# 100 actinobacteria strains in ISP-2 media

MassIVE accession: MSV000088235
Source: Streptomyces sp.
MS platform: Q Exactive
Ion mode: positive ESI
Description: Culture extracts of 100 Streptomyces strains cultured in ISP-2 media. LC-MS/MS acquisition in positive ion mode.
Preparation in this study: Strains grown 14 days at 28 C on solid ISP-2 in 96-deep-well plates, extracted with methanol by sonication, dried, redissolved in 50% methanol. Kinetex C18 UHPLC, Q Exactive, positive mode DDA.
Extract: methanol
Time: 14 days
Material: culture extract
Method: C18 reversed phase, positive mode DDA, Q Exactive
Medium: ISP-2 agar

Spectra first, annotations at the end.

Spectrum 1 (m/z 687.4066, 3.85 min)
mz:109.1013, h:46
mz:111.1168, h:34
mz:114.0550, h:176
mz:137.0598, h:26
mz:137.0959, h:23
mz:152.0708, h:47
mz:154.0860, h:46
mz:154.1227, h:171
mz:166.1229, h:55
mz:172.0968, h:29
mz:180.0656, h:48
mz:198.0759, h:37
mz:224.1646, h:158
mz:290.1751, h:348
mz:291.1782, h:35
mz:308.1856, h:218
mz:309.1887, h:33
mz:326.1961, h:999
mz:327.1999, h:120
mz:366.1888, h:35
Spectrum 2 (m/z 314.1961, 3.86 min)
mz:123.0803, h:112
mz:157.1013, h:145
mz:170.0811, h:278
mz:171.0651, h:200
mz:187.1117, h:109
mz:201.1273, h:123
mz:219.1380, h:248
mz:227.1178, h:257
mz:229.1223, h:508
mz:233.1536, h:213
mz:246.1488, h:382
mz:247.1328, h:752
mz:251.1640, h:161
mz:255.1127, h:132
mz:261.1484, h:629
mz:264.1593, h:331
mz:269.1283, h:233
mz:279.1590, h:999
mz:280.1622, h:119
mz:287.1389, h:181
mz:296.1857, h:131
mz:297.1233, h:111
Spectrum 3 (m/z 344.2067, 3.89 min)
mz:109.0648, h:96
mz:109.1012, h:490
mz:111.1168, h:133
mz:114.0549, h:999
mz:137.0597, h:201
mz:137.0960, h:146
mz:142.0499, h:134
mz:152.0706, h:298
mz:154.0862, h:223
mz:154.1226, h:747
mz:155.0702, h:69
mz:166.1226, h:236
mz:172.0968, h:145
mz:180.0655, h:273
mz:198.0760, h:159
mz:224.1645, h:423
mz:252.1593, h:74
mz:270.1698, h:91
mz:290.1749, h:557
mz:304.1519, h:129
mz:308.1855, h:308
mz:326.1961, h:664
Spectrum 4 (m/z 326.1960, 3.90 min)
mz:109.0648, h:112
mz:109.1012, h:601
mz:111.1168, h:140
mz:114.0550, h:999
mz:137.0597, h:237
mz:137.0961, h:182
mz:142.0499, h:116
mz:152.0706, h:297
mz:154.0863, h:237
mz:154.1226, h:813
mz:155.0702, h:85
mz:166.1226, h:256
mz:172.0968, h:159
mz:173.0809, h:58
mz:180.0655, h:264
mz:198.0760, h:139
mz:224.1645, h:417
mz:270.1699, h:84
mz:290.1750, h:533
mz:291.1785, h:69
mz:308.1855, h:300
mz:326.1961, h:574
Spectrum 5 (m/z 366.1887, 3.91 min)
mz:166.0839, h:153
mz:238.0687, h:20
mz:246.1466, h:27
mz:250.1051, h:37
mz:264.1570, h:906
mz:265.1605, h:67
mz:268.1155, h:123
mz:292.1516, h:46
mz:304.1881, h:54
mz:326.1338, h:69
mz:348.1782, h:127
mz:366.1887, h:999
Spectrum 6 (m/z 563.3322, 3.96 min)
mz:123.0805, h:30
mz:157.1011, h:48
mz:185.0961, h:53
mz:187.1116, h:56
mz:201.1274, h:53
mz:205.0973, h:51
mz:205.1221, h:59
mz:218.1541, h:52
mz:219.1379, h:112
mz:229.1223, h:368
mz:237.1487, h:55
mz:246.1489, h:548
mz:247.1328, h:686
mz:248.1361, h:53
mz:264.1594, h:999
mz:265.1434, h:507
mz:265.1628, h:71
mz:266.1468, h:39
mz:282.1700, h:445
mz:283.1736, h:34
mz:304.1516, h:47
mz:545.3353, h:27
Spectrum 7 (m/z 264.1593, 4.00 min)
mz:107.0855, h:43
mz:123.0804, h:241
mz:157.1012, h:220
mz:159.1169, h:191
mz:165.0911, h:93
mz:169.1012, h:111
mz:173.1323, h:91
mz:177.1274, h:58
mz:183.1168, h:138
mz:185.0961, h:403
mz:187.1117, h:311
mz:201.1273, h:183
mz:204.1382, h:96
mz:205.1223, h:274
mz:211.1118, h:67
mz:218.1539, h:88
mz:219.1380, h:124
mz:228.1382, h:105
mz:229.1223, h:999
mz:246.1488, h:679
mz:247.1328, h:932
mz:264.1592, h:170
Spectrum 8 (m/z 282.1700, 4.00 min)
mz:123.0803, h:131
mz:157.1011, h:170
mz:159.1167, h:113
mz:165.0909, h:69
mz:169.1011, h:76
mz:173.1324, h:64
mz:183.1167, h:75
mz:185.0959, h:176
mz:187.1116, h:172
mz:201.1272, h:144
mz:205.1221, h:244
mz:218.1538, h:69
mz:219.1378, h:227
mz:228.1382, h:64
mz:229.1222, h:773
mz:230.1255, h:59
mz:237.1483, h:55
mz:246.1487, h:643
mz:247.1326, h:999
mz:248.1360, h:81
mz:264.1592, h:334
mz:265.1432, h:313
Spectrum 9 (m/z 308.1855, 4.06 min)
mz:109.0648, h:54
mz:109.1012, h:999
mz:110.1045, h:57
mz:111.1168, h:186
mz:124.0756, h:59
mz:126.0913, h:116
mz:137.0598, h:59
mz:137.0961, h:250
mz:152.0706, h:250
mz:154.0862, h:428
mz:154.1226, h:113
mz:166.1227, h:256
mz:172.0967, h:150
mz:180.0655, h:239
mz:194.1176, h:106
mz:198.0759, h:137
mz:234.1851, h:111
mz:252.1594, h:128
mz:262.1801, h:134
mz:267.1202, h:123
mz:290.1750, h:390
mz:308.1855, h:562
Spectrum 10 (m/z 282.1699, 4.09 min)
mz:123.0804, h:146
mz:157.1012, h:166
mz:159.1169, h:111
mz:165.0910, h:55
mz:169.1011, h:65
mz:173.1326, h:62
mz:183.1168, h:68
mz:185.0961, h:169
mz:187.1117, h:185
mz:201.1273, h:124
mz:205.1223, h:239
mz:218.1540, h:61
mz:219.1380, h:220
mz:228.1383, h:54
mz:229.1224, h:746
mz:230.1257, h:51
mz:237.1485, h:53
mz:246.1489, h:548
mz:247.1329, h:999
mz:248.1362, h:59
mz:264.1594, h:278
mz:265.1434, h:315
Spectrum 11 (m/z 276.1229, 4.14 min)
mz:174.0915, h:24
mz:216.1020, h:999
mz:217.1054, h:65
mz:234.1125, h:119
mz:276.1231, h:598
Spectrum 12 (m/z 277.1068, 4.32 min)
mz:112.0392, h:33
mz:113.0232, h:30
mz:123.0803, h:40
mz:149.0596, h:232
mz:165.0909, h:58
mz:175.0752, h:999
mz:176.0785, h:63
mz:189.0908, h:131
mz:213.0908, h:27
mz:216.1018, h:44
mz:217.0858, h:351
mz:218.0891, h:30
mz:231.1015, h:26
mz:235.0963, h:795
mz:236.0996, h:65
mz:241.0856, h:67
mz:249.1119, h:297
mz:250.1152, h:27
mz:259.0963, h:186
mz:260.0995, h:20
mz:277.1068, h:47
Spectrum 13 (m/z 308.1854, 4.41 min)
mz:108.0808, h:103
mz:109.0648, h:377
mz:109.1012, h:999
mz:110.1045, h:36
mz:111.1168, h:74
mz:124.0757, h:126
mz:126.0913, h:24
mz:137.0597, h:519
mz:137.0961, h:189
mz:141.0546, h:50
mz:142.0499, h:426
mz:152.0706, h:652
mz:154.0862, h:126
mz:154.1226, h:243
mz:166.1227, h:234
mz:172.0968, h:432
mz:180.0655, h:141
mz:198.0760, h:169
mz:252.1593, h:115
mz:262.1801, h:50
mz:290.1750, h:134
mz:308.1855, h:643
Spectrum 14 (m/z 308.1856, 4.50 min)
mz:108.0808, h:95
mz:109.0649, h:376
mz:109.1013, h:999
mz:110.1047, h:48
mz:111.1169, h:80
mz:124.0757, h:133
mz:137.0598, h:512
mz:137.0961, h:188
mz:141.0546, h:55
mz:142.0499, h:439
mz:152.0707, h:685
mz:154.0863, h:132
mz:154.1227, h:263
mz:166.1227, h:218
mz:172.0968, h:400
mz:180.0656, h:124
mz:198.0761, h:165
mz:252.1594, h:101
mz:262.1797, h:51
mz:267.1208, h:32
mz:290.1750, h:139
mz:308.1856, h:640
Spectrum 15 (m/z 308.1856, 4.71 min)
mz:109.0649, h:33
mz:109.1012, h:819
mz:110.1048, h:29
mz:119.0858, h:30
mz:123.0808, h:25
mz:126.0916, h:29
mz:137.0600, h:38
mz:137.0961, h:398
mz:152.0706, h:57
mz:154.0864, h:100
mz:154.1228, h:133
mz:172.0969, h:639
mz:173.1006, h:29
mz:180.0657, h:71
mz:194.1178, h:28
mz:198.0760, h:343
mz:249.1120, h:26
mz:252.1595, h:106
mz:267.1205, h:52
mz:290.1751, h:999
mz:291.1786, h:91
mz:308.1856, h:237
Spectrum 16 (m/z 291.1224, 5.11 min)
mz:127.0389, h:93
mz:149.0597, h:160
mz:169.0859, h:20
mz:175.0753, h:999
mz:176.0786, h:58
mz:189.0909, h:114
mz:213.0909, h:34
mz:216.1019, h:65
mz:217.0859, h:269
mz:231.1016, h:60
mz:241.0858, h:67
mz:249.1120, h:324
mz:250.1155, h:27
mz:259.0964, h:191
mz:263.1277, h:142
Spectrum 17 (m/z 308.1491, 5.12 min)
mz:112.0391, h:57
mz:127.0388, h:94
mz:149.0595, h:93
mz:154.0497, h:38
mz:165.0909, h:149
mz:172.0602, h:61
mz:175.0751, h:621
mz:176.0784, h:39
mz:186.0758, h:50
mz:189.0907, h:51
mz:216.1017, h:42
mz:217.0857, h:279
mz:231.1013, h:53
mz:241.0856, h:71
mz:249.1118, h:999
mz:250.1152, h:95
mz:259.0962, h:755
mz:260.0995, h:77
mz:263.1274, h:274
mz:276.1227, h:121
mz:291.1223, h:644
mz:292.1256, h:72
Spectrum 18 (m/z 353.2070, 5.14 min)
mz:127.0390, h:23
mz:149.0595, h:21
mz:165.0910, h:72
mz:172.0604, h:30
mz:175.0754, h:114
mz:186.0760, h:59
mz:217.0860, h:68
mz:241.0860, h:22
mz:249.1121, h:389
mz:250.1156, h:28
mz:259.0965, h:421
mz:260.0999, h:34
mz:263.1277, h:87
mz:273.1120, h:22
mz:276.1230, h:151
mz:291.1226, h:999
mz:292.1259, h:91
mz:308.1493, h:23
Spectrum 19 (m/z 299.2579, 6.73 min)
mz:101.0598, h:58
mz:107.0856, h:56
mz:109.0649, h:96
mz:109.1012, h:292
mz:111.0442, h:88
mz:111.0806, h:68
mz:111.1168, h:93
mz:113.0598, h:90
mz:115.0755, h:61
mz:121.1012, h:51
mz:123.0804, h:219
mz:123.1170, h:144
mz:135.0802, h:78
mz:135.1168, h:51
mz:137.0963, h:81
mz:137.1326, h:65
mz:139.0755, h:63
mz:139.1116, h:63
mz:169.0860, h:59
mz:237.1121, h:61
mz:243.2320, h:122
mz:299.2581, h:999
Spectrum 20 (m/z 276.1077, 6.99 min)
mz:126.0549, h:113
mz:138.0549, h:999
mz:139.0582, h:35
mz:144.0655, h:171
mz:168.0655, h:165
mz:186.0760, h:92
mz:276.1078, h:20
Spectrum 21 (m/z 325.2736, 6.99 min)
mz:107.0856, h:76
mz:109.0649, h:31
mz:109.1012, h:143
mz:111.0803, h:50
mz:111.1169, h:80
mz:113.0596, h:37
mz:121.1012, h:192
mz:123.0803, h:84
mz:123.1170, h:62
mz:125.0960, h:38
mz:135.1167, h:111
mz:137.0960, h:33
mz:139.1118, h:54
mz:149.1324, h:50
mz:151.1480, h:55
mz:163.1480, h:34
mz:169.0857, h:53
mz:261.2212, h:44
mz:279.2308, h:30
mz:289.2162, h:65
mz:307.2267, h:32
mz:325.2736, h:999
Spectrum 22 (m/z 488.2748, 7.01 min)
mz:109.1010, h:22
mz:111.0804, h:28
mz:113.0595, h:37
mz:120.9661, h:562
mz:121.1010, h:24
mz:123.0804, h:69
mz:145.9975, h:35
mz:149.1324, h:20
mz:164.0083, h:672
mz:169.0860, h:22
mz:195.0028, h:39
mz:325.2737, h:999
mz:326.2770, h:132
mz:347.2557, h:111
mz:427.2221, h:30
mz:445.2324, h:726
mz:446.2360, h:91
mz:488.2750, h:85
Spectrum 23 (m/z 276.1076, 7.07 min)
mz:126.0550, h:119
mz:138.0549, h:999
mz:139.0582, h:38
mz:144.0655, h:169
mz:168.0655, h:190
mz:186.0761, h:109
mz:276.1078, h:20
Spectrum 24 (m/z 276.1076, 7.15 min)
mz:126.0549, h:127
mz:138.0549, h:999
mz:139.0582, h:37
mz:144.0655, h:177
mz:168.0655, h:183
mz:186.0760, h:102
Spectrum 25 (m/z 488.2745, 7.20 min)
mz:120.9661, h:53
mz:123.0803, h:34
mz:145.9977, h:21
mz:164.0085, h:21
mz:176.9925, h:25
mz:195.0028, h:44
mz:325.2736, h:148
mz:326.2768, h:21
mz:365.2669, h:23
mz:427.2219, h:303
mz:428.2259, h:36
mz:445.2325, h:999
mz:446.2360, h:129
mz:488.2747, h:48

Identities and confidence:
1 (687.4066): Composition C34H59N2O12+; not identified further. Class: Hydroxy acids and derivatives. This ion alone may not settle the call.
Assigned peaks: 109.1013 = C8H13+; 114.0550 = C5H8NO2+; 152.0708 = C8H10NO2+; 154.0860 = C8H12NO2+; 154.1227 = C9H16NO+; 166.1229 = C10H16NO+; 180.0656 = C9H10NO3+; 224.1646 = C13H22NO2+; 290.1751 = C17H24NO3+; 308.1856 = C17H26NO4+; 326.1961 = C17H28NO5+
2 (314.1961): Composition C16H28NO5+; not identified further.
Assigned peaks: 123.0803 = C8H11O+; 157.1013 = C12H13+; 170.0811 = C8H12NO3+; 171.0651 = C8H11O4+; 187.1117 = C13H15O+; 201.1273 = C14H17O+; 219.1380 = C14H19O2+ (C2H9NO3 lost); 229.1223 = C15H17O2+ (CH11NO3 lost); 233.1536 = C15H21O2+ (CH7NO3 lost); 246.1488 = C15H20NO2+ (CH8O3 lost); 247.1328 = C15H19O3+ (CH9NO2 lost); 251.1640 = C15H23O3+ (CH5NO2 lost); 261.1484 = C16H21O3+ (2 H2O + NH3 lost); 264.1593 = C15H22NO3+ (CH6O2 lost); 279.1590 = C16H23O4+ (H2O + NH3 lost); 296.1857 = C16H26NO4+ (H2O lost)
3 (344.2067): Level 3: C17H29NO6 | [M+H]+ | 3-hydroxy-6-[[(E)-3-hydroxy-2,4-dimethylhept-4-enoyl]amino]-2,4-dimethyl-5-oxohexanoic acid or isomer | CCC=C(C)C(O)C(C)C(O)=NCC(=O)C(C)C(O)C(C)C(=O)O. Class: Organic acids and derivatives / Hydroxy acids and derivatives.
Assigned peaks: 109.0648 = C7H9O+; 109.1012 = C8H13+; 111.1168 = C8H15+; 114.0549 = C5H8NO2+; 137.0597 = C8H9O2+; 137.0960 = C9H13O+; 142.0499 = C6H8NO3+; 152.0706 = C8H10NO2+; 154.0862 = C8H12NO2+; 154.1226 = C9H16NO+; 155.0702 = C8H11O3+; 166.1226 = C10H16NO+; 172.0968 = C8H14NO3+; 180.0655 = C9H10NO3+; 198.0760 = C9H12NO4+; 224.1645 = C13H22NO2+; 270.1698 = C14H24NO4+ (C3H6O2 lost); 290.1749 = C17H24NO3+ (3 H2O lost); 308.1855 = C17H26NO4+ (2 H2O lost); 326.1961 = C17H28NO5+ (H2O lost)
4 (326.1960): Composition C17H28NO5+; not identified further.
Assigned peaks: 109.0648 = C7H9O+; 109.1012 = C8H13+; 111.1168 = C8H15+; 114.0550 = C5H8NO2+; 137.0597 = C8H9O2+; 137.0961 = C9H13O+; 142.0499 = C6H8NO3+; 152.0706 = C8H10NO2+; 154.0863 = C8H12NO2+; 154.1226 = C9H16NO+; 155.0702 = C8H11O3+; 166.1226 = C10H16NO+; 172.0968 = C8H14NO3+; 173.0809 = C8H13O4+; 180.0655 = C9H10NO3+; 198.0760 = C9H12NO4+; 224.1645 = C13H22NO2+; 270.1699 = C14H24NO4+ (C3H4O lost); 290.1750 = C17H24NO3+ (2 H2O lost); 308.1855 = C17H26NO4+ (H2O lost); 326.1961 = C17H28NO5+ (precursor)
5 (366.1887): Neutral formula C17H29NO6 ([M+Na]+); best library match 3-hydroxy-6-[[(E)-3-hydroxy-2,4-dimethylhept-4-enoyl]amino]-2,4-dimethyl-5-oxohexanoic acid, SMILES CCC=C(C)C(O)C(C)C(O)=NCC(=O)C(C)C(O)C(C)C(=O)O. (Organic acids and derivatives / Hydroxy acids and derivatives).
Assigned peaks: 166.0839 = C7H13NNaO2+; 238.0687 = C9H13NNaO5+; 246.1466 = C13H21NNaO2+; 250.1051 = C11H17NNaO4+; 264.1570 = C13H23NNaO3+; 268.1155 = C11H19NNaO5+ (C6H10O lost); 292.1516 = C14H23NNaO4+ (C3H6O2 lost); 348.1782 = C17H27NNaO5+ (H2O lost); 366.1887 = C17H29NNaO6+ (precursor)
6 (563.3322): Composition C30H47N2O8+; not identified further.
Assigned peaks: 157.1011 = C12H13+; 185.0961 = C13H13O+; 187.1116 = C13H15O+; 201.1274 = C14H17O+; 205.0973 = C11H13N2O2+; 205.1221 = C13H17O2+; 218.1541 = C14H20NO+; 219.1379 = C14H19O2+; 229.1223 = C15H17O2+; 237.1487 = C14H21O3+; 246.1489 = C15H20NO2+; 247.1328 = C15H19O3+; 264.1594 = C15H22NO3+; 265.1434 = C15H21O4+; 282.1700 = C15H24NO4+
7 (264.1593): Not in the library, but it fragments like Cycloheximide (CC1CC(C)C(=O)C(C(O)CC2CC(=O)N=C(O)C2)C1) offset by -18.0106 = -H2O. 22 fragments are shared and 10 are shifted. That gives C15H22NO3+. Probably water lost: an anhydro form, or an in-source dehydration ion of the same compound; the site is not known. The link is tentative. Co-elutes with 6, which gives this ion as a fragment: possibly formed in the source.
Assigned peaks: 107.0855 = C8H11+; 123.0804 = C8H11O+; 157.1012 = C12H13+; 159.1169 = C12H15+; 169.1012 = C13H13+ (C2H9NO3 lost); 173.1323 = C13H17+ (C2H5NO3 lost); 177.1274 = C12H17O+ (C3H5NO2 lost); 183.1168 = C14H15+ (CH7NO3 lost); 185.0961 = C13H13O+ (C2H9NO2 lost); 187.1117 = C13H15O+ (C2H7NO2 lost); 201.1273 = C14H17O+ (CH5NO2 lost); 204.1382 = C13H18NO+ (C2H4O2 lost); 205.1223 = C13H17O2+ (C2H5NO lost); 211.1118 = C15H15O+ (2 H2O + NH3 lost); 218.1539 = C14H20NO+ (CH2O2 lost); 219.1380 = C14H19O2+ (CH3NO lost); 228.1382 = C15H18NO+ (2 H2O lost); 229.1223 = C15H17O2+ (H2O + NH3 lost); 246.1488 = C15H20NO2+ (H2O lost); 247.1328 = C15H19O3+ (NH3 lost); 264.1592 = C15H22NO3+ (precursor)
8 (282.1700): Putatively Cycloheximide (C15H23NO4, [M+H]+): CC1CC(C)C(=O)C(C(O)CC2CC(=O)N=C(O)C2)C1. Compound class: Piperidines.
Assigned peaks: 123.0803 = C8H11O+; 157.1011 = C12H13+; 159.1167 = C12H15+; 165.0909 = C10H13O2+; 169.1011 = C13H13+; 173.1324 = C13H17+; 183.1167 = C14H15+ (CH9NO4 lost); 185.0959 = C13H13O+ (C2H11NO3 lost); 187.1116 = C13H15O+ (C2H9NO3 lost); 201.1272 = C14H17O+ (CH7NO3 lost); 205.1221 = C13H17O2+ (C2H7NO2 lost); 218.1538 = C14H20NO+ (CH2O2 + H2O lost); 219.1378 = C14H19O2+ (CH5NO2 lost); 228.1382 = C15H18NO+ (3 H2O lost); 229.1222 = C15H17O2+ (2 H2O + NH3 lost); 237.1483 = C14H21O3+ (CH3NO lost); 246.1487 = C15H20NO2+ (2 H2O lost); 247.1326 = C15H19O3+ (H2O + NH3 lost); 264.1592 = C15H22NO3+ (H2O lost); 265.1432 = C15H21O4+ (NH3 lost)
9 (308.1855): Composition C17H26NO4+; not identified further.
Assigned peaks: 109.0648 = C7H9O+; 109.1012 = C8H13+; 111.1168 = C8H15+; 124.0756 = C7H10NO+; 126.0913 = C7H12NO+; 137.0598 = C8H9O2+; 137.0961 = C9H13O+; 152.0706 = C8H10NO2+; 154.0862 = C8H12NO2+; 154.1226 = C9H16NO+; 166.1227 = C10H16NO+; 172.0967 = C8H14NO3+; 180.0655 = C9H10NO3+; 194.1176 = C11H16NO2+; 198.0759 = C9H12NO4+; 234.1851 = C15H24NO+ (C2H2O3 lost); 252.1594 = C14H22NO3+ (C3H4O lost); 262.1801 = C16H24NO2+ (CH2O2 lost); 290.1750 = C17H24NO3+ (H2O lost); 308.1855 = C17H26NO4+ (precursor)
Candidates for C17H27NO5 [M+H-H2O]+, with the chance of each: Alpiniamide C, CCC=C(C)C(O)C(C)C(=O)NCC(=O)C(C)=CC(C)C(=O)O: 0.11; not listed: 0.89
10 (282.1699): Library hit: Cycloheximide; C15H23NO4; [M+H]+; CC1CC(C)C(=O)C(C(O)CC2CC(=O)N=C(O)C2)C1. Class: Organoheterocyclic compounds / Piperidines.
Assigned peaks: 123.0804 = C8H11O+; 157.1012 = C12H13+; 159.1169 = C12H15+; 165.0910 = C10H13O2+; 169.1011 = C13H13+; 173.1326 = C13H17+; 183.1168 = C14H15+ (CH9NO4 lost); 185.0961 = C13H13O+ (C2H11NO3 lost); 187.1117 = C13H15O+ (C2H9NO3 lost); 201.1273 = C14H17O+ (CH7NO3 lost); 205.1223 = C13H17O2+ (C2H7NO2 lost); 218.1540 = C14H20NO+ (CH2O2 + H2O lost); 219.1380 = C14H19O2+ (CH5NO2 lost); 228.1383 = C15H18NO+ (3 H2O lost); 229.1224 = C15H17O2+ (2 H2O + NH3 lost); 237.1485 = C14H21O3+ (CH3NO lost); 246.1489 = C15H20NO2+ (2 H2O lost); 247.1329 = C15H19O3+ (H2O + NH3 lost); 264.1594 = C15H22NO3+ (H2O lost); 265.1434 = C15H21O4+ (NH3 lost)
11 (276.1229): Composition C15H18NO4+; not identified further.
Assigned peaks: 216.1020 = C13H14NO2+ (C2H4O2 lost); 234.1125 = C13H16NO3+ (C2H2O lost); 276.1231 = C15H18NO4+ (precursor)
12 (277.1068): Composition C15H17O5+; not identified further.
Assigned peaks: 123.0803 = C8H11O+; 149.0596 = C9H9O2+; 165.0909 = C10H13O2+; 175.0752 = C11H11O2+; 189.0908 = C12H13O2+ (C3H4O3 lost); 217.0858 = C13H13O3+ (C2H4O2 lost); 235.0963 = C13H15O4+ (C2H2O lost); 241.0856 = C15H13O3+ (2 H2O lost); 249.1119 = C14H17O4+ (CO lost); 259.0963 = C15H15O4+ (H2O lost); 277.1068 = C15H17O5+ (precursor)
13 (308.1854): Composition C17H26NO4+; not identified further.
Assigned peaks: 108.0808 = C7H10N+; 109.0648 = C7H9O+; 109.1012 = C8H13+; 111.1168 = C8H15+; 124.0757 = C7H10NO+; 137.0597 = C8H9O2+; 137.0961 = C9H13O+; 141.0546 = C7H9O3+; 142.0499 = C6H8NO3+; 152.0706 = C8H10NO2+; 154.0862 = C8H12NO2+; 154.1226 = C9H16NO+; 166.1227 = C10H16NO+; 172.0968 = C8H14NO3+; 180.0655 = C9H10NO3+; 198.0760 = C9H12NO4+; 252.1593 = C14H22NO3+ (C3H4O lost); 262.1801 = C16H24NO2+ (CH2O2 lost); 290.1750 = C17H24NO3+ (H2O lost); 308.1855 = C17H26NO4+ (precursor)
14 (308.1856): Composition C17H26NO4+; not identified further.
Assigned peaks: 108.0808 = C7H10N+; 109.0649 = C7H9O+; 109.1013 = C8H13+; 111.1169 = C8H15+; 124.0757 = C7H10NO+; 137.0598 = C8H9O2+; 137.0961 = C9H13O+; 141.0546 = C7H9O3+; 142.0499 = C6H8NO3+; 152.0707 = C8H10NO2+; 154.0863 = C8H12NO2+; 154.1227 = C9H16NO+; 166.1227 = C10H16NO+; 172.0968 = C8H14NO3+; 180.0656 = C9H10NO3+; 198.0761 = C9H12NO4+; 252.1594 = C14H22NO3+ (C3H4O lost); 262.1797 = C16H24NO2+ (CH2O2 lost); 290.1750 = C17H24NO3+ (H2O lost); 308.1856 = C17H26NO4+ (precursor)
Candidates for C17H27NO5 [M+H-H2O]+, with the chance of each: Alpiniamide C, CCC=C(C)C(O)C(C)C(=O)NCC(=O)C(C)=CC(C)C(=O)O: 0.11; not listed: 0.89
15 (308.1856): Composition C17H26NO4+; not identified further.
Assigned peaks: 109.1012 = C8H13+; 137.0961 = C9H13O+; 152.0706 = C8H10NO2+; 154.0864 = C8H12NO2+; 154.1228 = C9H16NO+; 172.0969 = C8H14NO3+; 180.0657 = C9H10NO3+; 198.0760 = C9H12NO4+; 252.1595 = C14H22NO3+ (C3H4O lost); 290.1751 = C17H24NO3+ (H2O lost); 308.1856 = C17H26NO4+ (precursor)
Candidates for C17H27NO5 [M+H-H2O]+, with the chance of each: Alpiniamide C, CCC=C(C)C(O)C(C)C(=O)NCC(=O)C(C)=CC(C)C(=O)O: 0.11; not listed: 0.89
16 (291.1224): Composition C16H19O5+; not identified further.
Assigned peaks: 127.0389 = C6H7O3+; 149.0597 = C9H9O2+; 175.0753 = C11H11O2+; 189.0909 = C12H13O2+; 217.0859 = C13H13O3+ (C3H6O2 lost); 231.1016 = C14H15O3+ (C2H4O2 lost); 241.0858 = C15H13O3+ (CH6O2 lost); 249.1120 = C14H17O4+ (C2H2O lost); 259.0964 = C15H15O4+ (CH4O lost); 263.1277 = C15H19O4+ (CO lost)
17 (308.1491): C16H22NO5+; most likely C16H21NO5 as [M+H]+. No structure assigned.
Assigned peaks: 112.0391 = C5H6NO2+; 127.0388 = C6H7O3+; 149.0595 = C9H9O2+; 165.0909 = C10H13O2+; 172.0602 = C7H10NO4+; 175.0751 = C11H11O2+; 186.0758 = C8H12NO4+; 189.0907 = C12H13O2+; 216.1017 = C13H14NO2+ (C3H8O3 lost); 217.0857 = C13H13O3+ (C3H9NO2 lost); 231.1013 = C14H15O3+ (C2H7NO2 lost); 241.0856 = C15H13O3+ (CH9NO2 lost); 249.1118 = C14H17O4+ (C2H5NO lost); 259.0962 = C15H15O4+ (CH7NO lost); 263.1274 = C15H19O4+ (CH3NO lost); 276.1227 = C15H18NO4+ (CH4O lost); 291.1223 = C16H19O5+ (NH3 lost)
18 (353.2070): No confident match or formula.
19 (299.2579): Composition C18H35O3+; not identified further.
Assigned peaks: 101.0598 = C5H9O2+; 107.0856 = C8H11+; 109.0649 = C7H9O+; 109.1012 = C8H13+; 111.0442 = C6H7O2+; 111.0806 = C7H11O+; 111.1168 = C8H15+; 113.0598 = C6H9O2+; 115.0755 = C6H11O2+; 121.1012 = C9H13+; 123.0804 = C8H11O+; 123.1170 = C9H15+; 135.0802 = C9H11O+; 135.1168 = C10H15+; 137.0963 = C9H13O+; 137.1326 = C10H17+; 139.0755 = C8H11O2+; 139.1116 = C9H15O+; 243.2320 = C15H31O2+ (C3H4O lost); 299.2581 = C18H35O3+ (precursor)
20 (276.1077): Composition C11H18NO7+; not identified further. Class: Organooxygen compounds.
Assigned peaks: 126.0549 = C6H8NO2+; 138.0549 = C7H8NO2+; 144.0655 = C6H10NO3+; 168.0655 = C8H10NO3+; 186.0760 = C8H12NO4+ (C3H6O3 lost); 276.1078 = C11H18NO7+ (precursor)
21 (325.2736): Composition C20H37O3+; not identified further.
Assigned peaks: 107.0856 = C8H11+; 109.0649 = C7H9O+; 109.1012 = C8H13+; 111.0803 = C7H11O+; 111.1169 = C8H15+; 113.0596 = C6H9O2+; 121.1012 = C9H13+; 123.0803 = C8H11O+; 123.1170 = C9H15+; 125.0960 = C8H13O+; 135.1167 = C10H15+; 137.0960 = C9H13O+; 139.1118 = C9H15O+; 149.1324 = C11H17+; 151.1480 = C11H19+; 163.1480 = C12H19+; 169.0857 = C9H13O3+; 261.2212 = C18H29O+ (C2H8O2 lost); 279.2308 = C18H31O2+ (C2H6O lost); 325.2736 = C20H37O3+ (precursor)
22 (488.2748): C22H44NNaO7P+; most likely C22H44NO7P as [M+Na]+. No structure assigned. Class: Glycerophospholipids.
Assigned peaks: 123.0804 = C8H11O+; 164.0083 = C2H8NNaO4P+; 325.2737 = C20H37O3+; 347.2557 = C20H36NaO3+; 445.2324 = C20H39NaO7P+ (C2H5N lost); 488.2750 = C22H44NNaO7P+ (precursor)
23 (276.1076): Composition C11H18NO7+; not identified further. Class: Organooxygen compounds.
Assigned peaks: 126.0550 = C6H8NO2+; 138.0549 = C7H8NO2+; 144.0655 = C6H10NO3+; 168.0655 = C8H10NO3+; 186.0761 = C8H12NO4+ (C3H6O3 lost); 276.1078 = C11H18NO7+ (precursor)
24 (276.1076): Composition C11H18NO7+; not identified further. Class: Organooxygen compounds.
Assigned peaks: 126.0549 = C6H8NO2+; 138.0549 = C7H8NO2+; 144.0655 = C6H10NO3+; 168.0655 = C8H10NO3+; 186.0760 = C8H12NO4+ (C3H6O3 lost)
25 (488.2745): C22H44NNaO7P+; most likely C22H44NO7P as [M+Na]+. No structure assigned. Class: Glycerophospholipids.
Assigned peaks: 195.0028 = C3H9NaO6P+; 325.2736 = C20H37O3+; 427.2219 = C20H37NaO6P+ (C2H7NO lost); 445.2325 = C20H39NaO7P+ (C2H5N lost); 488.2747 = C22H44NNaO7P+ (precursor)
